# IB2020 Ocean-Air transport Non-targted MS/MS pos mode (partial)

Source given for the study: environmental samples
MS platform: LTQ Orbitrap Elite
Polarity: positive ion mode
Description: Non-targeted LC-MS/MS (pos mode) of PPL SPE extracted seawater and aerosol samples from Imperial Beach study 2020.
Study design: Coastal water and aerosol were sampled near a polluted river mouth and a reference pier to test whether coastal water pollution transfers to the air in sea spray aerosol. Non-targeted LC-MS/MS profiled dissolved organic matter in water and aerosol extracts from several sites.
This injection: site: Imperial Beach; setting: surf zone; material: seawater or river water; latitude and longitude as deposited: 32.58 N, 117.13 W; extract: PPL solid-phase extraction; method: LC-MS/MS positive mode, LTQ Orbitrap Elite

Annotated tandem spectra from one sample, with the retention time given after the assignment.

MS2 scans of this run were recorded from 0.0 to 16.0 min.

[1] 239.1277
strong (>30%): 239.1269 [precursor] 221.1165 [C13H17O3+ (loss of H2O)] 203.1063 [C13H15O2+ (loss of 2 H2O)] 197.1168 [C11H17O3+ (loss of C2H2O)] 179.1062 [C11H15O2+ (loss of C2H4O2)] 163.0750 [C10H11O2+ (loss of C3H8O2)] 155.1062 [C9H15O2+ (loss of C4H4O2)] 137.0957 [C9H13O+] 125.0957 [C8H13O+] 85.0280 [C4H5O2+]
medium (5-30%): 181.0854 [C10H13O3+ (loss of C3H6O)] 161.0956 [C11H13O+ (loss of C2H6O3)] 139.0749 [C8H11O2+] 89.0592 [C4H9O2+]
Assignment: Likely formula C13H18O4 ([M+H]+, ion C13H19O4+). Confidence 0.95. Eluted at 5.4 min.

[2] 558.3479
strong (>30%): 171.1008 [C9H15O3+]
medium (5-30%): 133.0853 89.0591 [C4H9O2+] 89.0227 [C3H5O3+]
weak (<5%): 215.1268 177.1111 153.0903 145.0853 127.0747 109.0641 87.0435 83.0849 81.0693 [C6H9+]
Assignment: Likely formula C25H48O12 ([M+NH4]+, ion C25H52NO12+). Confidence 0.97. Eluted at 5.2 min.

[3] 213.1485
strong (>30%): 213.1481 [precursor] 195.1376 [C12H19O2+ (loss of H2O)] 127.0750 [C7H11O2+ (loss of C5H10O)]
medium (5-30%): 185.1321 185.0959 177.1269 [C12H17O+ (loss of 2 H2O)] 171.1375 [C10H19O2+ (loss of C2H2O)] 171.1164 167.1430 [C11H19O+ (loss of CH2O2)] 157.1007 139.0751 [C8H11O2+ (loss of C4H10O)] 57.0696 [C4H9+]
weak (<5%): 149.1320 [C11H17+ (loss of CH2O2 + H2O)] 143.0849
Assignment: The ion is C12H21O3+. Confidence 1.00. Eluted at 7.6 min.

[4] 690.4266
strong (>30%): 215.1270 [C11H19O4+]
medium (5-30%): 303.1790 [C15H27O6+] 259.1531 [C13H23O5+] 133.0854 89.0592 [C4H9O2+]
weak (<5%): 347.2054 [C17H31O7+] 329.1946 285.1686 241.1424 [C13H21O4+] 197.1160 189.1112 177.1113 125.0955 87.0436
Assignment: Likely formula C31H60O15 ([M+NH4]+, ion C31H64NO15+). Confidence 0.99. Eluted at 6.2 min.
Structure candidates for C31H60O15 [M+NH4]+, most likely first: 0.20 O=C(O)CCCCCCCC(=O)OCCOCCOCCOCCOCCOCCOCCOCCOCCOCCOCCO (in silico) | 0.80 none of these

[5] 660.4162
strong (>30%): 229.1426 [C12H21O4+]
medium (5-30%): 317.1958 [C16H29O6+] 273.1684 [C14H25O5+] 185.1167 [C10H17O3+] 177.1119 [C8H17O4+] 141.0903 [C8H13O2+] 133.0854 89.0593 [C4H9O2+]
weak (<5%): 361.2215 255.1599 121.1010 102.8506 99.0441 [C5H7O2+] 87.0440 [C4H7O2+]
Assignment: Likely formula C30H58O14 ([M+NH4]+, ion C30H62NO14+). Confidence 0.97. Eluted at 6.6 min.
Structure candidates for C30H58O14 [M+NH4]+, most likely first: 0.11 O=C(CCCCCCCCC(=O)OCCOCCOCCOCCOCCO)OCCOCCOCCOCCOCCO (in silico) | 0.05 O=C(O)CCCCCCCCC(=O)OCCOCCOCCOCCOCCOCCOCCOCCOCCOCCO (in silico) | 0.84 none of these

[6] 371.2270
strong (>30%): 133.0854 89.0592 [C4H9O2+]
medium (5-30%): 177.1117 [C8H17O4+] 107.0698 [C4H11O3+]
weak (<5%): 353.1751 353.1450 325.1798 325.1437 311.1286 297.1475 283.1714 151.0963 130.0858 87.0436 [C4H7O2+]
Assignment: [M+H]+ of C16H34O9: Octaethylene glycol, OCCOCCOCCOCCOCCOCCOCCOCCO, or an isomer much like it. Likely class: Organooxygen compounds. Confidence 0.93. Eluted at 4.9 min.
Structure candidates for C16H34O9 [M+H]+, most likely first: 0.46 Octaethylene glycol, OCCOCCOCCOCCOCCOCCOCCOCCO | 0.54 none of these

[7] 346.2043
strong (>30%): 346.2032 [precursor] 298.2001 [C16H28NO4+ (loss of CH4S)] 194.0838 [C7H16NO3S+] 176.0733 [C7H14NO2S+]
medium (5-30%): 328.1927 [C17H30NO3S+ (loss of H2O)] 159.0467 [C7H11O2S+] 158.0628 [C7H12NOS+] 128.0701 [C6H10NO2+] 110.0594 [C6H8NO+]
weak (<5%): 329.1766 280.1893 153.1270 135.1163 [C10H15+] 129.0542
Assignment: Best ion formula, uncertain: C17H32NO4S+. Confidence 0.87. Eluted at 7.1 min.

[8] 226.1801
strong (>30%): 226.1796 [precursor] 180.1743 [C12H22N+ (loss of CH2O2)]
medium (5-30%): 208.1691 [C13H22NO+ (loss of H2O)] 198.1848 [C12H24NO+ (loss of CO)] 181.1583 [C12H21O+ (loss of CH3NO)] 173.1321 [C13H17+ (loss of 2 H2O + NH3)] 163.1478 [C12H19+ (loss of CH5NO2)] 95.0851 [C7H11+] 83.0851 [C6H11+] 81.0695 [C6H9+]
weak (<5%): 121.1008 [C9H13+] 114.0909 [C6H12NO+] 107.0851 [C8H11+] 97.1007 [C7H13+]
Assignment: The ion is C13H24NO2+. Confidence 0.99. Eluted at 6.4 min.

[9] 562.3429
strong (>30%): 133.0854 87.0436 [C4H7O2+]
medium (5-30%): 177.1114 [C8H17O4+] 131.0698 [C6H11O3+] 89.0592 [C4H9O2+]
weak (<5%): 558.9518 535.1020 373.2117 357.3387 151.8077 143.0689 131.0332 111.0428 84.9184
Assignment: Likely formula C24H48O13 ([M+NH4]+, ion C24H52NO13+). Likely class: Organooxygen compounds. Confidence 0.99. Eluted at 4.6 min.
Structure candidates for C24H48O13 [M+NH4]+, most likely first: 0.22 CC(=O)OCCOCCOCCOCCOCCOCCOCCOCCOCCOCCOCCO (in silico) | 0.78 none of these

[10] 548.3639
strong (>30%): 133.0856 89.0593 [C4H9O2+] 73.0280 [C3H5O2+]
medium (5-30%): 205.1064 [C9H17O5+] 177.1120 [C8H17O4+] 147.1007 [C7H15O3+] 145.0851 [C7H13O3+] 107.0696 [C4H11O3+] 101.0593 [C5H9O2+] 87.0437 [C4H7O2+]
weak (<5%): 134.0892 131.0701 [C6H11O3+] 117.0546 [C5H9O3+] 103.0751
Assignment: Likely formula C24H50O12 ([M+NH4]+, ion C24H54NO12+). Likely class: Organooxygen compounds. Confidence 0.90. Eluted at 4.4 min.
Structure candidates for C24H50O12 [M+NH4]+, most likely first: 0.13 CCOCCOCCOCCOCCOCCOCCOCCOCCOCCOCCOCCO (in silico) | 0.87 none of these

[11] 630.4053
strong (>30%): 215.1272 [C11H19O4+]
medium (5-30%): 349.1810 347.2062 304.1840 303.1798 [C15H27O6+] 259.1527 [C13H23O5+] 216.1304 133.0853 89.0592 [C4H9O2+]
weak (<5%): 393.2074 260.1566 241.1449 177.1113 87.0442 [C4H7O2+]
Assignment: Likely formula C29H56O13 ([M+NH4]+, ion C29H60NO13+). Confidence 0.93. Eluted at 6.0 min.

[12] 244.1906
strong (>30%): 226.1795 [C13H24NO2+ (loss of H2O)]
medium (5-30%): 208.1687 [C13H22NO+ (loss of 2 H2O)] 198.1845 [C12H24NO+ (loss of CH2O2)] 181.1581 [C12H21O+ (loss of CH5NO2)] 180.1741 [C12H22N+ (loss of CH2O2 + H2O)] 163.1474 [C12H19+ (loss of CH7NO3)]
weak (<5%): 229.1005 227.1636 220.0302 209.1530 191.1422 173.1321 107.0847 81.0695
Assignment: Likely formula C13H25NO3 ([M+H]+, ion C13H26NO3+). Likely class: Fatty Acyls. Confidence 0.96. Eluted at 6.4 min.
Structure candidates for C13H25NO3 [M+H]+, most likely first: 0.21 13-amino-13-oxotridecanoic acid, NC(=O)CCCCCCCCCCCC(=O)O (in silico) | 0.79 none of these

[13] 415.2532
strong (>30%): 133.0853 89.0591 [C4H9O2+]
medium (5-30%): 177.1115 [C8H17O4+] 107.0696 [C4H11O3+] 87.0435 [C4H7O2+]
weak (<5%): 397.1668 369.1714 351.1629 309.1487 155.0695 134.0885 131.0696 [C6H11O3+] 130.0856 90.0623
Assignment: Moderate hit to Nonaethylene glycol, OCCOCCOCCOCCOCCOCCOCCOCCOCCO; C18H38O10 as [M+H]+. The formula is firmer than the structure. Belongs to Organic oxygen compounds > Organooxygen compounds. Eluted at 4.9 min.

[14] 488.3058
strong (>30%): 117.0540 [C5H9O3+]
medium (5-30%): 161.0801 [C7H13O4+] 101.0591 [C5H9O2+]
weak (<5%): 335.1653 177.1129 133.0853 103.0748 89.0592 [C4H9O2+] 59.0488
Assignment: Likely formula C21H42O11 ([M+NH4]+, ion C21H46NO11+). Likely class: Carboxylic acids and derivatives. Confidence 0.95. Eluted at 4.9 min.
Structure candidates for C21H42O11 [M+NH4]+, most likely first: 0.17 CCOC(=O)CCOCCOCCOCCOCCOCCOCCOCCOCCO | 0.83 none of these

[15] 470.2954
strong (>30%): 171.1011 [C9H15O3+] 127.0749 [C7H11O2+]
medium (5-30%): 133.0855 89.0592 [C4H9O2+]
weak (<5%): 327.1997 [C14H31O8+] 283.1740 239.1484 177.1116 [C8H17O4+]
Assignment: Likely formula C21H40O10 ([M+NH4]+, ion C21H44NO10+). Confidence 0.98. Eluted at 5.5 min.

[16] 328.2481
strong (>30%): 176.1277 [C8H18NO3+] 158.1172 [C8H16NO2+]
medium (5-30%): 328.2475 [precursor] 310.2370 [C18H32NO3+ (loss of H2O)] 177.1311 159.1206 141.0906 140.1066 [C8H14NO+]
weak (<5%): 153.1271 135.1165 [C10H15+] 123.0801 [C8H11O+] 99.0799 98.0960 95.0851
Assignment: C18H33NO4, [M+H]+, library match (level 2). SMILES CC(C)CC1NC(=O)CCCCCCCC(C)OC(=O)CC1O. Eluted at 7.8 min.

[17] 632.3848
strong (>30%): 157.0855 [C8H13O3+]
medium (5-30%): 133.0855 113.0593 [C6H9O2+] 89.0592 [C4H9O2+]
weak (<5%): 177.1116 [C8H17O4+] 107.0698 87.0435
Assignment: Likely formula C28H54O14 ([M+NH4]+, ion C28H58NO14+). Confidence 0.98. Eluted at 5.4 min.
Structure candidates for C28H54O14 [M+NH4]+, most likely first: 0.19 C=C(C)C(=O)OCCOCCOCCOCCOCCOCCOCCOCCOCCOCCOCCOCCO | 0.03 CC(=O)CCCC(=O)OCCOCCOCCOCCOCCOCCOCCOCCOCCOCCOCCO (in silico) | 0.78 none of these

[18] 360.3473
strong (>30%): 342.3357 [C21H44NO2+ (loss of H2O)] 324.3252 [C21H42NO+ (loss of 2 H2O)]
medium (5-30%): 360.3460 [precursor] 343.3393 325.3285 294.3148 [C20H40N+ (loss of CH6O3)]
weak (<5%): 343.1536 306.3145 [C21H40N+ (loss of 3 H2O)] 109.1007 95.0851 81.0694
Assignment: Likely formula C21H45NO3 ([M+H]+, ion C21H46NO3+). Confidence 0.99. Eluted at 5.5 min.

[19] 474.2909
strong (>30%): 87.0436 [C4H7O2+]
medium (5-30%): 133.0855 131.0699 [C6H11O3+] 89.0592 [C4H9O2+]
weak (<5%): 219.1223 177.1117 [C8H17O4+] 175.0963 131.0335 107.0700
Assignment: Likely formula C20H40O11 ([M+NH4]+, ion C20H44NO11+). Likely class: Organooxygen compounds. Confidence 1.00. Eluted at 4.3 min.
Structure candidates for C20H40O11 [M+NH4]+, most likely first: 0.23 CC(=O)OCCOCCOCCOCCOCCOCCOCCOCCOCCO (in silico) | 0.77 none of these

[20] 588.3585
strong (>30%): 157.0854 [C8H13O3+]
medium (5-30%): 133.0854 113.0592 [C6H9O2+] 89.0592 [C4H9O2+]
weak (<5%): 177.1115 [C8H17O4+] 158.0887 131.0698 107.0697 87.0436
Assignment: Likely formula C26H50O13 ([M+NH4]+, ion C26H54NO13+). Confidence 0.99. Eluted at 5.2 min.
Structure candidates for C26H50O13 [M+NH4]+, most likely first: 0.10 CC(=O)CCCC(=O)OCCOCCOCCOCCOCCOCCOCCOCCOCCOCCO (in silico) | 0.09 C=C(C)C(=O)OCCOCCOCCOCCOCCOCCOCCOCCOCCOCCOCCO | 0.03 CC(=CCCOCCOCCOCCOCCOCCOCCOCCOCCOCCOCCO)C(=O)O | 0.78 none of these

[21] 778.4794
strong (>30%): 215.1270 [C11H19O4+]
medium (5-30%): 303.1799 [C15H27O6+] 259.1530 [C13H23O5+] 241.1422 [C13H21O4+] 133.0853 89.0591 [C4H9O2+]
weak (<5%): 347.2058 [C17H31O7+] 285.1678 197.1161 177.1119 [C8H17O4+] 131.0695 125.0952 107.0694 87.0434
Assignment: Likely formula C35H68O17 ([M+NH4]+, ion C35H72NO17+). Confidence 0.99. Eluted at 6.3 min.
Structure candidates for C35H68O17 [M+NH4]+, most likely first: 0.22 O=C(O)CCCCCCCC(=O)OCCOCCOCCOCCOCCOCCOCCOCCOCCOCCOCCOCCOCCO (in silico) | 0.78 none of these

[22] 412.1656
strong (>30%): 412.1641 [precursor] 278.1278 [C17H16N3O+ (piece *Nc1ncc(-c2ccc(O)cc2)nc1Cc1ccccc1)]
medium (5-30%): 288.1120 [C18H14N3O+] 279.1320 107.0486 [C7H7O+ hydroxybenzyl]
weak (<5%): 394.1537 [C25H20N3O2+ (loss of H2O)] 334.1173 [C19H16N3O3+ (piece *Cc1nc(-c2ccc(O)cc2)cnc1NC(=O)Cc1ccc(O)cc1)] 289.1161 261.1013 [C17H13N2O+ (piece *c1ncc(-c2ccc(O)cc2)nc1Cc1ccccc1)] 200.0819 [C11H10N3O+] 108.0520 91.0537 [C7H7+ benzyl/tropylium]
Assignment: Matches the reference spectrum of Coelenteramide. Formula C25H21N3O3, ion [M+H]+, structure O=C(Cc1ccc(O)cc1)Nc1ncc(-c2ccc(O)cc2)nc1Cc1ccccc1. Belongs to Benzenoids / Benzene and substituted derivatives. Eluted at 6.9 min.

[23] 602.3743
strong (>30%): 171.1009 [C9H15O3+]
medium (5-30%): 133.0853 89.0591 [C4H9O2+] 89.0229 [C3H5O3+]
weak (<5%): 215.1276 177.1113 145.0858 127.0746 [C7H11O2+] 109.0647 107.0705 87.0434 85.0645 83.0855 81.0694 [C6H9+]
Assignment: Likely formula C27H52O13 ([M+NH4]+, ion C27H56NO13+). Confidence 0.97. Eluted at 5.4 min.
Structure candidates for C27H52O13 [M+NH4]+, most likely first: 0.17 C#CCOCCOCCOCCOCCOCCOCCOCCOCCOCCOCCOCCOCCO | 0.13 CC(=O)CCCCC(=O)OCCOCCOCCOCCOCCOCCOCCOCCOCCOCCO (in silico) | 0.06 CC(C)=CC(=O)OCCOCCOCCOCCOCCOCCOCCOCCOCCOCCOCCO | 0.05 CC=C(C)C(=O)OCCOCCOCCOCCOCCOCCOCCOCCOCCOCCOCCO | 0.59 none of these

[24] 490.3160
strong (>30%): 490.3153 [precursor] 472.3041 [C28H42NO5+ (loss of H2O)] 110.0959 [C7H12N+]
medium (5-30%): 416.3145 [C26H42NO3+ (loss of C2H2O3)]
weak (<5%): 473.3080 462.3200 [C27H44NO5+ (loss of CO)] 454.2930 444.3098 347.1683 332.2582 163.0514 150.1275 93.0696
Assignment: The ion is C28H44NO6+. Confidence 1.00. Eluted at 6.1 min.

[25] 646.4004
strong (>30%): 187.0957 [C9H15O4+] 171.1008 [C9H15O3+] 133.0853 89.0592 [C4H9O2+]
medium (5-30%): 187.1311 177.1110 [C8H17O4+] 173.0792 155.0697 [C8H11O3+] 127.0751 [C7H11O2+] 99.0797 [C6H11O+] 99.0433 [C5H7O2+]
weak (<5%): 261.1297 217.1055 87.0435
Assignment: Likely formula C29H56O14 ([M+NH4]+, ion C29H60NO14+). Confidence 0.99. Eluted at 5.7 min.
Structure candidates for C29H56O14 [M+NH4]+, most likely first: 0.16 C#CCOCCOCCOCCOCCOCCOCCOCCOCCOCCOCCOCCOCCOCCO | 0.84 none of these

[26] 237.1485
strong (>30%): 237.1464 [precursor]
medium (5-30%): 219.1372 [C14H19O2+ (loss of H2O)] 191.1425 [C13H19O+ (loss of CH2O2)]
weak (<5%): 219.1007 209.1310 209.0956 195.1171 195.1014 [C11H15O3+ (loss of C3H6)] 179.0693 [C10H11O3+ (loss of C4H10)] 177.1263 [C12H17O+ (loss of C2H4O2)] 177.0897 [C11H13O2+ (loss of C3H8O)] 163.1477 [C12H19+ (loss of C2H2O3)] 161.0588 151.0757 [C9H11O2+ (loss of C5H10O)]
Assignment: The ion is C14H21O3+. Confidence 1.00. Eluted at 7.9 min.

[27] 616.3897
strong (>30%): 157.0852 [C8H13O3+] 133.0852 89.0591 [C4H9O2+]
medium (5-30%): 229.1056 [C11H17O5+] 177.1113 [C8H17O4+] 143.0691 [C7H11O3+] 113.0591 [C6H9O2+] 99.0435 [C5H7O2+] 85.0642 [C5H9O+]
weak (<5%): 518.3383 211.0956 [C11H15O4+] 185.1164 [C10H17O3+] 185.0802 87.0433
Assignment: Likely formula C28H54O13 ([M+NH4]+, ion C28H58NO13+). Confidence 0.95. Eluted at 5.3 min.
